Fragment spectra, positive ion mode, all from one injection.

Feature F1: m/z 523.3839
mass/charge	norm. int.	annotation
53.003	204
57.034	10000	C3H5O+
59.050	3206	C3H7O+
81.070	575	C6H9+
97.065	301
99.081	1345	C6H11O+
101.096	232
115.076	1167	C6H11O2+
117.091	373
157.122	1221	C9H17O2+
Ion formula C27H55O9+; adduct and structure open. Class: Organooxygen compounds. Retention 289 s.

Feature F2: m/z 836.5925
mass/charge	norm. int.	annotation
59.050	1218	C3H7O+
71.086	3518	C5H11+
73.065	1038	C4H9O+
83.086	698	C6H11+
85.102	3169	C6H13+
87.045	1765	C4H7O2+
89.060	10000	C4H9O2+
117.091	1279	C6H13O2+
133.086	3887	C6H13O3+
177.113	1055	C8H17O4+
Likely formula C40H82O16 ([M+NH4]+, ion C40H86NO16+). Class: Organooxygen compounds. Retention 290 s.
Possible structures for C40H82O16 [M+NH4]+ (probability): 0.48 CCCCCCCCCCOCCOCCOCCOCCOCCOCCOCCOCCOCCOCCOCCOCCOCCOCCOCCO; 0.52 something else

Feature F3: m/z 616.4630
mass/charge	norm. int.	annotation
57.071	3262	C4H9+
59.050	1915	C3H7O+
71.086	4192	C5H11+
85.102	4846	C6H13+
87.044	1204	C4H7O2+
89.060	10000	C4H9O2+
117.091	937	C6H13O2+
133.086	4070	C6H13O3+
177.112	991	C8H17O4+
303.317	844
Likely formula C30H62O11 ([M+NH4]+, ion C30H66NO11+). Class: Organooxygen compounds. Retention 290 s.
Possible structures for C30H62O11 [M+NH4]+ (probability): 0.46 CCCCCCCCCCOCCOCCOCCOCCOCCOCCOCCOCCOCCOCCO; 0.54 something else

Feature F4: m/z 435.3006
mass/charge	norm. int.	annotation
103.055	519	C8H7+
107.050	434	C7H7O+
131.049	339	C9H7O+
161.107	406	C10H13N2+
189.139	844	C12H17N2+
243.186	553	C16H23N2+ (C12H16O2 lost)
257.201	357	C17H25N2+ (C11H14O2 lost)
287.248	1270	C19H31N2+ (C9H8O2 lost)
309.160	921	C19H21N2O2+ (C9H18 lost)
435.301	10000	C28H39N2O2+ precursor
Ion formula C28H39N2O2+; adduct and structure open. Retention 294 s.

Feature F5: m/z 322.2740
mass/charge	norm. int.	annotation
107.086	2274	C8H11+
121.101	1948	C9H13+
135.117	1887	C10H15+ (C10H21NO2 lost)
150.128	1732	C10H16N+ (C10H20O2 lost)
164.143	2781	C11H18N+ (C9H18O2 lost)
178.159	1752	C12H20N+ (C8H16O2 lost)
191.179	4727	C14H23+ (C6H13NO2 lost)
192.174	1559	C13H22N+ (C7H14O2 lost)
207.198	4507
322.274	10000	C20H36NO2+ precursor
Likely formula C20H35NO2 ([M+H]+, ion C20H36NO2+). Class: Carboxylic acids and derivatives. Retention 296 s.

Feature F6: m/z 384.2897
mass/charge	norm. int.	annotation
131.049	916	C9H7O+
192.175	813	C13H22N+ (C12H16O2 lost)
206.190	1135	C14H24N+ (C11H14O2 lost)
284.165	997	C18H22NO2+ (C7H16 lost)
286.180	2013	C18H24NO2+ (C7H14 lost)
298.180	1210	C19H24NO2+ (C6H14 lost)
312.195	778
326.211	951
354.243	743	C23H32NO2+ (C2H6 lost)
384.290	10000	C25H38NO2+ precursor
Ion formula C25H38NO2+; adduct and structure open. Retention 297 s.

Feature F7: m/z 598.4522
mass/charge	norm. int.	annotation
57.034	10000	C3H5O+
59.050	2864	C3H7O+
81.070	490	C6H9+
97.065	266
99.081	1868	C6H11O+
101.096	303
115.076	1165	C6H11O2+
117.091	495	C6H13O2+
157.122	2017	C9H17O2+
Likely formula C30H60O10 ([M+NH4]+, ion C30H64NO10+). Class: Organooxygen compounds. Retention 299 s.
Possible structures for C30H60O10 [M+NH4]+ (probability): 0.18 C=CCOCC(C)OCC(C)OCC(C)OCC(C)OCC(C)OCC(C)OCC(C)OCC(C)OCC(C)O (in silico); 0.05 C=CCOC(C)COC(C)COC(C)COC(C)COC(C)COC(C)COC(C)COC(C)COC(C)CO (in silico); 0.77 something else

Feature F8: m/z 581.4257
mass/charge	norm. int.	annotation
57.034	10000	C3H5O+
59.050	3271	C3H7O+
81.070	564	C6H9+
97.065	277
99.081	1426	C6H11O+
101.096	258
115.076	1198	C6H11O2+
117.091	520	C6H13O2+
157.122	1376	C9H17O2+
Ion formula C30H61O10+; adduct and structure open. Class: Organooxygen compounds. Retention 300 s.

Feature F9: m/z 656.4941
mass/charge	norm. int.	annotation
57.034	10000	C3H5O+
59.050	2876	C3H7O+
81.070	585	C6H9+
97.065	275
99.081	1733	C6H11O+
101.096	287
115.076	1182	C6H11O2+
117.091	508	C6H13O2+
157.122	2075	C9H17O2+
Likely formula C33H66O11 ([M+NH4]+, ion C33H70NO11+). Class: Organooxygen compounds. Retention 307 s.
Possible structures for C33H66O11 [M+NH4]+ (probability): 0.10 C=CCOCC(C)OCC(C)OCC(C)OCC(C)OCC(C)OCC(C)OCC(C)OCC(C)OCC(C)OCC(C)O (in silico); 0.08 C=CCOC(C)COC(C)COC(C)COC(C)COC(C)COC(C)COC(C)COC(C)COC(C)COC(C)CO (in silico); 0.03 CCC(C)(C)C(=O)OCC(C)OCC(C)OCC(C)OCC(C)OCC(C)OCC(C)OCC(C)OCC(C)OCC(C)O; 0.03 C=CCOCCCOCCCOCCCOCCCOCCCOCCCOCCCOCCCOCCCOCC(C)O; 0.76 something else

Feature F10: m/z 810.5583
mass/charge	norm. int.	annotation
57.071	2507	C4H9+
71.086	4482	C5H11+
85.102	1785	C6H13+
87.045	2292	C4H7O2+
89.060	10000	C4H9O2+
121.065	1095	C8H9O+
133.086	3911	C6H13O3+
217.143	1691	C11H21O4+
247.207	1735	C17H27O+
291.232	1249	C19H31O2+
Likely formula C41H76O14 ([M+NH4]+, ion C41H80NO14+). Class: Phenol ethers. Retention 309 s.
Possible structures for C41H76O14 [M+NH4]+ (probability): 0.46 CCCCCCCCCc1ccc(OCCOCCOCCOCCOCCOCCOCCOCCOCCOCCOCCOCCOCCO)cc1; 0.07 CCCCCCC(C)(C)c1ccc(OCCOCCOCCOCCOCCOCCOCCOCCOCCOCCOCCOCCOCCO)cc1; 0.05 CCC(C)CCC(CC)c1ccc(OCCOCCOCCOCCOCCOCCOCCOCCOCCOCCOCCOCCOCCO)cc1; 0.04 CCCCCC(C)(CC)c1ccc(OCCOCCOCCOCCOCCOCCOCCOCCOCCOCCOCCOCCOCCO)cc1; 0.38 something else

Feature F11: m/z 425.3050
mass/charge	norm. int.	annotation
57.071	1613	C4H9+
69.070	10000	C5H9+
83.086	2830	C6H11+
199.111	1327
201.127	1647	C14H17O+
265.159	1932	C19H21O+ (C9H20O2 lost)
281.154	1335	C19H21O2+ (C9H20O lost)
283.168	1207
407.294	6025	C28H39O2+ (H2O lost)
425.305	1904	C28H41O3+ precursor
Ion formula C28H41O3+; adduct and structure open. Retention 311 s.

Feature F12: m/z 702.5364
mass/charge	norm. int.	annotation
57.071	4001	C4H9+
71.086	4507	C5H11+
74.097	958
85.102	3088	C6H13+
87.044	1361	C4H7O2+
89.060	10000	C4H9O2+
133.086	4229	C6H13O3+
177.112	889	C8H17O4+
217.232	1152
217.259	1282
Likely formula C35H72O12 ([M+NH4]+, ion C35H76NO12+). Retention 315 s.
Possible structures for C35H72O12 [M+NH4]+ (probability): 0.30 CCCCCCCCCCCCCOCCOCCOCCOCCOCCOCCOCCOCCOCCOCCOCCO; 0.08 CC(C)CCCCCCCCCCOCCOCCOCCOCCOCCOCCOCCOCCOCCOCCOCCO; 0.62 something else

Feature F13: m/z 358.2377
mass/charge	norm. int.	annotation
69.071	1278	C5H9+
91.055	726	C7H7+
186.128	1682	C13H16N+ (C9H16O3 lost)
214.123	629	C14H16NO+ (C8H16O2 lost)
228.175	2494	C16H22N+ (C6H10O3 lost)
256.170	10000	C17H22NO+ (C5H10O2 lost)
303.313	565
358.238	1591	C22H32NO3+ precursor
Ion formula C22H32NO3+; adduct and structure open. Retention 320 s.

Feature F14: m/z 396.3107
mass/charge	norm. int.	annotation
81.070	749	C6H9+
83.086	445	C6H11+
100.112	5288	C6H14N+
126.128	567	C8H16N+
147.117	440	C11H15+
264.232	675
282.243	10000	C17H32NO2+ (C6H10O2 lost)
292.227	1332	C18H30NO2+ (C5H12O2 lost)
310.236	1132
396.306	435
Ion formula C23H42NO4+; adduct and structure open. Retention 323 s.

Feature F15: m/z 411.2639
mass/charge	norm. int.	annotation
87.081	1436	C5H11O+
144.081	1587	C10H10N+
146.060	6377	C9H8NO+
188.071	6377	C11H10NO2+
192.175	4482	C13H22N+
208.133	824	C12H18NO2+
218.249	917
224.201	10000	C14H26NO+ (C11H9NO2 lost)
250.180	2313	C15H24NO2+ (C10H11NO lost)
411.261	2708	C25H35N2O3+ precursor
Likely formula C25H34N2O3 ([M+H]+, ion C25H35N2O3+). Retention 325 s.

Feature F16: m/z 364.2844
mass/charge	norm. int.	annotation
55.055	815	C4H7+
67.055	741	C5H7+
69.070	1116	C5H9+
72.081	3411	C4H10N+
81.070	952	C6H9+
83.086	559	C6H11+
95.086	789	C7H11+
275.200	526
346.274	1550
364.284	10000	C22H38NO3+ precursor
Ion formula C22H38NO3+; adduct and structure open. Retention 328 s.

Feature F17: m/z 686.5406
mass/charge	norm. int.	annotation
57.071	6782	C4H9+
59.050	3652	C3H7O+
71.086	7847	C5H11+
74.097	2158
85.102	7109	C6H13+
87.044	1433	C4H7O2+
89.060	10000	C4H9O2+
117.091	2010	C6H13O2+
133.086	2109	C6H13O3+
303.319	1620
Ion formula C35H76NO11+; adduct and structure open. Retention 329 s.

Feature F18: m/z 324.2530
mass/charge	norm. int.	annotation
55.055	707	C4H7+
57.071	724	C4H9+
87.081	2217	C5H11O+
129.128	521	C8H17O+ (C11H17NO2 lost)
180.138	746	C11H18NO+ (C8H16O2 lost)
192.175	1578	C13H22N+ (C6H12O3 lost)
238.144	1547	C13H20NO3+ (C6H14 lost)
250.180	1133	C15H24NO2+ (C4H10O lost)
292.227	3010	C18H30NO2+ (CH4O lost)
324.253	10000	C19H34NO3+ precursor
Ion formula C19H34NO3+; adduct and structure open. Retention 329 s.

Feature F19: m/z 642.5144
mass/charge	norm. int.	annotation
57.071	4387	C4H9+
59.050	2167	C3H7O+
71.086	5259	C5H11+
73.065	1311	C4H9O+
74.097	1631
85.102	5303	C6H13+
89.060	10000	C4H9O2+
117.091	849	C6H13O2+
131.107	905	C7H15O2+
177.112	786	C8H17O4+
Ion formula C33H72NO10+; adduct and structure open. Retention 330 s.

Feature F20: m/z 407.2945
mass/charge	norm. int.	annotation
57.071	1498	C4H9+
69.070	10000	C5H9+
83.086	2477	C6H11+
173.096	1617	C12H13O+
199.112	4985	C14H15O+
237.127	3721	C17H17O+ (C11H22O lost)
265.159	2722	C19H21O+ (C9H18O lost)
281.154	1681	C19H21O2+ (C9H18 lost)
389.284	1597	C28H37O+ (H2O lost)
407.294	3196	C28H39O2+ precursor
Ion formula C28H39O2+; adduct and structure open. Retention 331 s.

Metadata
Sample origin: Staphylococcus
Instrument: Q Exactive HF
Preparation in this study: Butanol extraction of culture supernatant; LC-MS/MS on Q Exactive HF.
Study design: Butanol-extracted peptides from bacterial culture supernatants of Staphylococcus were analysed by non-targeted LC-MS/MS. The design includes heterologous expression of an antimicrobial peptide gene cluster and knockouts of individual cluster genes, plus cultures in different media.
Dataset: Staphylococcus epidermidis antimicrobial peptides and heterologous BGC knockout
